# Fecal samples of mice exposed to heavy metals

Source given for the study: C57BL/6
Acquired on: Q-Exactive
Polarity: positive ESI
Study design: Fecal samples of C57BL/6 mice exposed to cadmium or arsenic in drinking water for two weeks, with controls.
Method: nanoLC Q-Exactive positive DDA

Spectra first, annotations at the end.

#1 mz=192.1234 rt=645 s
strong (>30%): 83.086 [C6H11+] 111.081 [C7H11O+ (loss of CH7NO3)] 157.086 [C8H13O3+ (loss of H2O + NH3)] 175.097 [C8H15O4+ (loss of NH3)]
medium (5-30%): 59.050 [C3H7O+] 69.071 [C5H9+] 93.071 [C7H9+ (loss of CH9NO4)] 97.066 [C6H9O+ (loss of C2H9NO3)] 99.045 [C5H7O2+ (loss of C3H11NO2)] 108.905 123.965 129.092 [C7H13O2+ (loss of CH5NO2)] 133.102 135.081 139.076 [C8H11O2+ (loss of 2 H2O + NH3)] 146.060 150.092 165.092
weak (<5%): 55.055 107.086 119.086 147.117 175.075
#2 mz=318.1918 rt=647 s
strong (>30%): 97.065 [C6H9O+] 101.060 [C5H9O2+] 109.065 [C7H9O+] 115.076 [C6H11O2+] 123.081 [C8H11O+] 139.076 [C8H11O2+] 141.091 [C8H13O2+] 169.086 [C9H13O3+] 179.107 225.113 [C12H17O4+ (loss of C3H11NO2)] 243.123 [C12H19O5+ (loss of C3H9NO)] 265.144 [C15H21O4+ (loss of 2 H2O + NH3)]
medium (5-30%): 95.086 [C7H11+] 99.045 [C5H7O2+] 99.081 [C6H11O+] 111.045 [C6H7O2+] 111.081 [C7H11O+] 113.060 [C6H9O2+] 121.102 [C9H13+] 137.096 [C9H13O+] 151.076 [C9H11O2+] 155.071 [C8H11O3+] 177.128 [C12H17O+] 205.123 [C13H17O2+] 207.102 [C12H15O3+] 219.102 219.138 223.096 223.133 [C13H19O3+ (loss of C2H9NO3)] 237.113 [C13H17O4+ (loss of C2H11NO2)] 237.149 [C14H21O3+ (loss of CH7NO3)] 247.097 247.133 [C15H19O3+ (loss of H9NO3)] 265.108 283.118 283.154
#3 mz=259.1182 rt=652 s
strong (>30%): 97.065 [C6H9O+] 101.060 [C5H9O2+] 111.081 [C7H11O+] 113.060 [C6H9O2+] 139.076 [C8H11O2+] 153.091 [C9H13O2+] 163.076 [C10H11O2+ (loss of C2H8O4)]
medium (5-30%): 93.071 [C7H9+] 95.050 [C6H7O+] 95.086 [C7H11+] 99.045 [C5H7O2+] 109.065 [C7H9O+] 109.102 [C8H13+] 111.045 [C6H7O2+] 115.076 [C6H11O2+] 121.101 [C9H13+] 123.045 [C7H7O2+] 123.081 [C8H11O+] 125.060 [C7H9O2+] 129.055 [C6H9O3+] 135.080 [C9H11O+] 137.097 [C9H13O+] 149.096 [C10H13O+] 155.071 [C8H11O3+] 167.071 [C9H11O3+ (loss of C3H8O3)] 177.092 [C11H13O2+ (loss of CH6O4)] 177.128 179.107 [C11H15O2+ (loss of CH4O4)] 181.086 [C10H13O3+ (loss of C2H6O3)] 189.128 195.102 [C11H15O3+ (loss of CH2O2 + H2O)] 205.123 207.102 223.097 [C12H15O4+ (loss of 2 H2O)] 223.133 225.112
#4 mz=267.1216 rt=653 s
strong (>30%): 101.060 [C5H9O2+] 123.081 [C8H11O+] 249.111 [C12H18NaO4+ (loss of H2O)] 267.121 [C12H20NaO5+ precursor]
medium (5-30%): 57.034 [C3H5O+] 59.050 [C3H7O+] 71.050 [C4H7O+] 93.070 [C7H9+] 95.086 [C7H11+] 97.065 [C6H9O+] 98.985 99.045 [C5H7O2+] 102.064 109.066 [C7H9O+] 111.045 [C6H7O2+] 113.060 [C6H9O2+] 121.102 [C9H13+] 122.105 124.084 137.096 [C9H13O+] 139.076 [C8H11O2+] 161.096 [C11H13O+] 165.091 [C10H13O2+] 179.069 [C8H12NaO3+ (loss of C4H8O2)] 179.107 189.092 [C12H13O2+ (loss of H7NaO3)] 203.107 207.102 209.079 [C9H14NaO4+ (loss of C3H6O)] 221.117 [C11H18NaO3+ (loss of CH2O2)]
weak (<5%): 107.086 [C8H11+] 111.081 [C7H11O+] 121.066 [C8H9O+] 137.060 [C8H9O2+] 147.081 [C10H11O+] 231.101
#5 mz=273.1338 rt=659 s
strong (>30%): 93.071 [C7H9+] 95.086 [C7H11+] 97.066 [C6H9O+] 99.045 [C5H7O2+] 101.060 [C5H9O2+] 107.086 [C8H11+] 109.066 [C7H9O+] 109.102 [C8H13+] 111.045 [C6H7O2+] 111.081 [C7H11O+] 113.060 [C6H9O2+] 115.076 [C6H11O2+] 121.102 [C9H13+] 123.081 [C8H11O+] 125.061 [C7H9O2+] 125.097 [C8H13O+] 127.076 [C7H11O2+] 137.060 [C8H9O2+] 137.096 [C9H13O+] 139.076 [C8H11O2+] 139.112 [C9H15O+] 149.097 [C10H13O+] 151.076 [C9H11O2+] 153.091 [C9H13O2+] 155.071 [C8H11O3+] 167.107 [C10H15O2+] 169.087 [C9H13O3+] 175.112 [C12H15O+ (loss of CH6O5)] 177.091 [C11H13O2+ (loss of C2H8O4)] 181.086 [C10H13O3+ (loss of C3H8O3)] 191.107 [C12H15O2+ (loss of CH6O4)] 195.102 [C11H15O3+ (loss of C2H6O3)] 197.081 [C10H13O4+ (loss of C3H8O2)] 209.118 [C12H17O3+ (loss of CH2O2 + H2O)] 219.103 [C13H15O3+ (loss of 3 H2O)] 237.113 [C13H17O4+ (loss of 2 H2O)]
#6 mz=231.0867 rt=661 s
strong (>30%): 97.065 [C6H9O+] 111.045 [C6H7O2+] 111.081 [C7H11O+] 115.076 [C6H11O2+] 171.066 [C8H11O4+ (loss of C2H4O2)]
medium (5-30%): 57.071 [C4H9+] 69.071 [C5H9+] 81.071 [C6H9+] 83.086 [C6H11+] 85.029 [C4H5O2+] 93.071 [C7H9+] 95.086 [C7H11+] 99.045 [C5H7O2+] 99.081 [C6H11O+] 101.024 [C4H5O3+] 101.060 [C5H9O2+] 107.086 [C8H11+] 109.065 [C7H9O+] 109.102 [C8H13+] 113.060 [C6H9O2+] 119.086 [C9H11+] 121.102 123.081 [C8H11O+] 125.060 [C7H9O2+] 125.097 [C8H13O+] 135.045 [C8H7O2+ (loss of C2H8O4)] 135.117 137.097 139.076 [C8H11O2+ (loss of C2H4O4)] 153.055 [C8H9O3+ (loss of C2H6O3)] 153.091 [C9H13O2+ (loss of CH2O4)] 153.127 155.107 167.107 195.103 195.139
#7 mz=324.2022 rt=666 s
strong (>30%): 95.086 [C7H11+] 97.065 [C6H9O+] 101.060 [C5H9O2+] 113.060 [C6H9O2+]
medium (5-30%): 55.055 [C4H7+] 57.035 [C3H5O+] 59.050 [C3H7O+] 60.057 67.055 [C5H7+] 69.071 [C5H9+] 71.050 [C4H7O+] 79.055 [C6H7+] 81.071 [C6H9+] 93.071 [C7H9+] 95.050 [C6H7O+] 99.045 [C5H7O2+] 99.082 [C6H11O+] 109.065 [C7H9O+] 111.081 [C7H11O+] 115.076 [C6H11O2+] 121.102 [C9H13+] 123.081 [C8H11O+] 131.070 [C6H11O3+] 137.096 [C9H13O+] 139.076 [C8H11O2+] 179.108 [C11H15O2+] 268.030
weak (<5%): 73.066 127.087 193.085
#8 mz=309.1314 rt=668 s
strong (>30%): 163.073 [C8H12NaO2+] 169.048 [C6H10NaO4+] 309.132 [C14H22NaO6+ precursor]
medium (5-30%): 151.037 [C6H8NaO3+] 251.090 [C11H16NaO5+ (loss of C3H6O)]
weak (<5%): 97.065 123.081 [C8H11O+] 174.058 251.127
#9 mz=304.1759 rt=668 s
strong (>30%): 123.081 [C8H11O+] 141.091 [C8H13O2+]
medium (5-30%): 95.086 [C7H11+] 97.066 [C6H9O+] 99.081 [C6H11O+] 101.060 [C5H9O2+] 115.076 [C6H11O2+] 233.118 [C14H17O3+ (loss of H9NO3)] 251.129 [C14H19O4+ (loss of 2 H2O + NH3)]
weak (<5%): 81.071 109.066 [C7H9O+] 111.045 111.081 111.118 113.060 169.087 191.107 205.123 209.118
#10 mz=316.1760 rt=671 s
strong (>30%): 101.061 [C5H9O2+] 109.065 [C7H9O+] 123.081 [C8H11O+] 153.091 [C9H13O2+] 155.071 [C8H11O3+] 193.123 [C12H17O2+] 217.123 [C14H17O2+ (loss of CH9NO4)] 235.133 [C14H19O3+ (loss of CH7NO3)] 245.117 [C15H17O3+ (loss of H9NO3)] 253.144 [C14H21O4+ (loss of CH5NO2)] 263.129 [C15H19O4+ (loss of 2 H2O + NH3)] 281.139 [C15H21O5+ (loss of H2O + NH3)]
medium (5-30%): 95.086 [C7H11+] 97.065 [C6H9O+] 99.045 [C5H7O2+] 107.086 [C8H11+] 109.102 [C8H13+] 111.045 [C6H7O2+] 111.081 [C7H11O+] 113.060 [C6H9O2+] 115.076 [C6H11O2+] 121.102 [C9H13+] 125.060 [C7H9O2+] 127.076 [C7H11O2+] 135.081 [C9H11O+] 137.060 [C8H9O2+] 137.096 [C9H13O+] 139.076 [C8H11O2+] 147.117 [C11H15+] 167.107 [C10H15O2+] 169.086 [C9H13O3+] 175.112 [C12H15O+] 189.128 [C13H17O+] 195.102 [C11H15O3+] 223.097 [C12H15O4+ (loss of C3H11NO2)] 299.149
#11 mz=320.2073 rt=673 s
strong (>30%): 113.060 [C6H9O2+]
medium (5-30%): 95.086 [C7H11+] 97.065 [C6H9O+] 99.045 [C5H7O2+] 99.081 [C6H11O+] 101.060 [C5H9O2+] 107.086 [C8H11+] 109.065 [C7H9O+] 111.081 [C7H11O+] 115.076 [C6H11O2+] 123.081 [C8H11O+] 125.097 [C8H13O+] 127.076 [C7H11O2+] 137.097 [C9H13O+] 139.076 [C8H11O2+]
weak (<5%): 85.065 [C5H9O+] 93.071 [C7H9+] 125.060 [C7H9O2+] 153.092 [C9H13O2+] 167.108 169.087 179.107
#12 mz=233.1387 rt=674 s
strong (>30%): 151.112 [C10H15O+ (loss of CH6O4)] 179.107 [C11H15O2+ (loss of 3 H2O)]
medium (5-30%): 109.102 [C8H13+] 123.117 [C9H15+] 133.102 [C10H13+] 197.118 [C11H17O3+ (loss of 2 H2O)] 215.129 [C11H19O4+ (loss of H2O)]
weak (<5%): 69.071 81.071 95.086 97.066 [C6H9O+] 107.086 [C8H11+] 109.029 109.065 161.096 [C11H13O+ (loss of H8O4)] 180.111 217.107
#13 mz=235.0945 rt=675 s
strong (>30%): 235.095 [C11H16NaO4+ precursor]
medium (5-30%): 57.071 [C4H9+] 79.055 [C6H7+] 81.071 [C6H9+] 93.070 [C7H9+] 95.086 [C7H11+] 97.065 [C6H9O+] 101.060 [C5H9O2+] 107.086 [C8H11+] 109.066 [C7H9O+] 109.102 [C8H13+] 111.044 [C6H7O2+] 113.060 [C6H9O2+] 119.086 [C9H11+] 121.102 [C9H13+] 123.044 [C7H7O2+] 123.081 [C8H11O+] 133.102 [C10H13+] 135.081 [C9H11O+] 147.081 [C10H11O+ (loss of CH5NaO3)] 147.117 161.132 173.081 [C8H13O4+ (loss of C3H3Na)] 175.113 175.148 177.092 [C11H13O2+ (loss of H3NaO2)] 177.165 179.107 189.091 189.128 191.180 193.123 217.124 217.196
weak (<5%): 161.097 [C11H13O+ (loss of H3NaO3)] 217.107
#14 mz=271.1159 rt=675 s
strong (>30%): 113.060 [C6H9O2+] 169.123 [C10H17O2+]
medium (5-30%): 95.086 [C7H11+] 97.065 [C6H9O+] 99.045 [C5H7O2+] 103.040 [C4H7O3+] 107.086 [C8H11+] 109.065 [C7H9O+] 109.102 [C8H13+] 111.081 [C7H11O+] 123.081 [C8H11O+] 123.117 [C9H15+] 125.060 [C7H9O2+] 135.081 [C9H11O+] 137.096 [C9H13O+] 139.076 [C8H11O2+] 151.112 [C10H15O+] 153.091 [C9H13O2+] 175.112 177.091 [C11H13O2+ (loss of H7NaO4)] 179.107 [C11H15O2+ (loss of H5NaO4)] 189.128 193.123 195.102 [C11H15O3+ (loss of H5NaO3)] 197.079 [C8H14NaO4+ (loss of C3H6O2)] 211.134 217.123 235.133 253.144 271.116 [C11H20NaO6+ precursor]
weak (<5%): 57.071 [C4H9+] 71.086 [C5H11+] 93.071 [C7H9+] 101.060 [C5H9O2+] 133.101 [C10H13+] 137.059 [C6H10NaO2+]
#15 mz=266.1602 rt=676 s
strong (>30%): 57.035 [C3H5O+] 59.050 [C3H7O+] 71.050 [C4H7O+] 97.065 [C6H9O+] 99.045 [C5H7O2+] 101.060 [C5H9O2+] 113.060 [C6H9O2+] 123.081 [C8H11O+]
medium (5-30%): 55.055 [C4H7+] 61.029 [C2H5O2+] 67.055 [C5H7+] 69.034 [C4H5O+] 73.066 [C4H9O+] 81.034 [C5H5O+] 85.029 [C4H5O2+] 85.066 [C5H9O+] 95.050 [C6H7O+] 95.086 [C7H11+] 111.081 [C7H11O+] 121.102 [C9H13+] 131.071 [C6H11O3+] 141.091 [C8H13O2+]
weak (<5%): 53.003 53.039 [C4H5+] 69.071 [C5H9+] 79.055 81.071 83.050 [C5H7O+] 89.060 [C4H9O2+] 93.071 111.045 [C6H7O2+] 114.068 119.086 [C9H11+] 139.076 [C8H11O2+] 163.074 165.092 [C10H13O2+]
#16 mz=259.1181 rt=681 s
strong (>30%): 83.050 [C5H7O+] 97.066 [C6H9O+] 113.060 [C6H9O2+] 127.039 [C6H7O3+]
medium (5-30%): 55.055 [C4H7+] 67.055 [C5H7+] 69.071 [C5H9+] 79.055 [C6H7+] 81.071 [C6H9+] 85.066 [C5H9O+] 95.050 [C6H7O+] 95.086 [C7H11+] 99.045 [C5H7O2+] 101.060 [C5H9O2+] 107.086 [C8H11+] 109.065 [C7H9O+] 109.102 [C8H13+] 111.045 [C6H7O2+] 111.081 [C7H11O+] 114.064 123.044 [C7H7O2+] 123.081 [C8H11O+] 125.060 [C7H9O2+] 125.097 [C8H13O+] 129.055 [C6H9O3+] 135.081 [C9H11O+] 137.096 [C9H13O+] 139.076 [C8H11O2+] 141.055 [C7H9O3+] 153.092 [C9H13O2+] 167.071 [C9H11O3+ (loss of C3H8O3)] 177.128 185.081 [C9H13O4+ (loss of C3H6O2)] 189.128 201.077 [C9H13O5+ (loss of C3H6O)] 223.133
#17 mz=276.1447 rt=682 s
strong (>30%): 83.050 [C5H7O+] 97.066 [C6H9O+] 113.060 [C6H9O2+] 127.040 [C6H7O3+] 201.076 [C9H13O5+ (loss of C3H9NO)] 259.118 [C12H19O6+ (loss of NH3)]
medium (5-30%): 67.055 [C5H7+] 71.050 [C4H7O+] 85.029 [C4H5O2+] 85.065 [C5H9O+] 95.050 [C6H7O+] 95.086 [C7H11+] 99.045 [C5H7O2+] 101.060 [C5H9O2+] 107.086 [C8H11+] 109.065 [C7H9O+] 111.045 [C6H7O2+] 111.081 [C7H11O+] 115.076 [C6H11O2+] 123.044 [C7H7O2+] 123.081 [C8H11O+] 125.060 [C7H9O2+] 125.096 [C8H13O+] 139.076 [C8H11O2+] 141.055 [C7H9O3+] 153.092 [C9H13O2+] 169.087 [C9H13O3+] 177.128 181.087 [C10H13O3+ (loss of C2H9NO3)] 185.082 [C9H13O4+ (loss of C3H9NO2)] 189.089 195.139 205.123 213.113 [C11H17O4+ (loss of CH5NO2)] 223.135 235.095
#18 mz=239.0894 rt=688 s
strong (>30%): 239.090 [C10H16NaO5+ precursor]
medium (5-30%): 85.029 [C4H5O2+] 93.071 [C7H9+] 95.086 [C7H11+] 97.065 [C6H9O+] 101.060 [C5H9O2+] 109.065 [C7H9O+] 109.102 [C8H13+] 111.045 [C6H7O2+] 111.081 [C7H11O+] 113.060 [C6H9O2+] 119.086 [C9H11+] 121.102 [C9H13+] 123.081 [C8H11O+] 127.076 [C7H11O2+] 133.102 135.081 [C9H11O+] 137.097 [C9H13O+] 139.076 [C8H11O2+] 151.112 161.096 163.076 [C10H11O2+ (loss of H5NaO3)] 163.112 165.092 [C10H13O2+ (loss of H3NaO3)] 175.112 179.107 181.087 [C10H13O3+ (loss of H3NaO2)] 193.123 203.108 221.084 221.118
weak (<5%): 81.071 [C6H9+] 85.065 [C5H9O+] 107.086 [C8H11+] 151.076 [C9H11O2+ (loss of CH5NaO3)] 179.071 [C10H11O3+ (loss of H5NaO2)]

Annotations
1 (192.1234): Ion C8H18NO4+, likely [M+NH4]+ of C8H14O4; structure open.
2 (318.1918): Ion C15H28NO6+, likely [M+NH4]+ of C15H24O6; structure open. Confidence 0.90.
3 (259.1182): Ion C12H19O6+, likely [M+H]+ of C12H18O6; structure open. Confidence 0.83.
4 (267.1216): The ion is C12H20NaO5+. This ion alone may not settle the call. Confidence 0.93.
5 (273.1338): Ion C13H21O6+, likely [M+H]+ of C13H20O6; structure open. Confidence 0.82.
6 (231.0867): Best ion formula, uncertain: C10H15O6+. Confidence 0.87.
Possible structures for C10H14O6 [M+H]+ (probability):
  14% Protulactone A, CC(=O)OC(C)C1OC2CC(=O)OC2C1O
  8% CC(=O)OC1COC2C(OC(C)=O)COC12
  7% Xylariacyclone B, COC1=CC(=O)C(OC(C)=O)C(C)(O)C1O
  71% something else
7 (324.2022): Ion C14H30NO7+, likely [M+NH4]+ of C14H26O7; structure open.
8 (309.1314): Ion C14H22NaO6+, likely [M+Na]+ of C14H22O6; structure open.
9 (304.1759): Ion C14H26NO6+, likely [M+NH4]+ of C14H22O6; structure open.
10 (316.1760): The ion is C15H26NO6+.
11 (320.2073): Ion C15H30NO6+, likely [M+NH4]+ of C15H26O6; structure open.
Possible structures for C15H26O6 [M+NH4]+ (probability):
  11% CC1(C)OCC(C2OC(C)(C)OC2C2COC(C)(C)O2)O1
  89% something else
12 (233.1387): Ion C11H21O5+, likely [M+H]+ of C11H20O5; structure open.
Possible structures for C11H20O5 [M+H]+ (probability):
  45% 3-hydroxyundecanedioic acid, O=C(O)CCCCCCCC(O)CC(=O)O
  55% something else
13 (235.0945): The ion is C11H16NaO4+. This ion alone may not settle the call.
14 (271.1159): The ion is C11H20NaO6+. This ion alone may not settle the call. Confidence 0.91.
15 (266.1602): Ion C11H24NO6+, likely [M+NH4]+ of C11H20O6; structure open. Confidence 0.91.
16 (259.1181): The ion is C12H19O6+.
17 (276.1447): Ion C12H22NO6+, likely [M+NH4]+ of C12H18O6; structure open.
18 (239.0894): The ion is C10H16NaO5+. This ion alone may not settle the call.
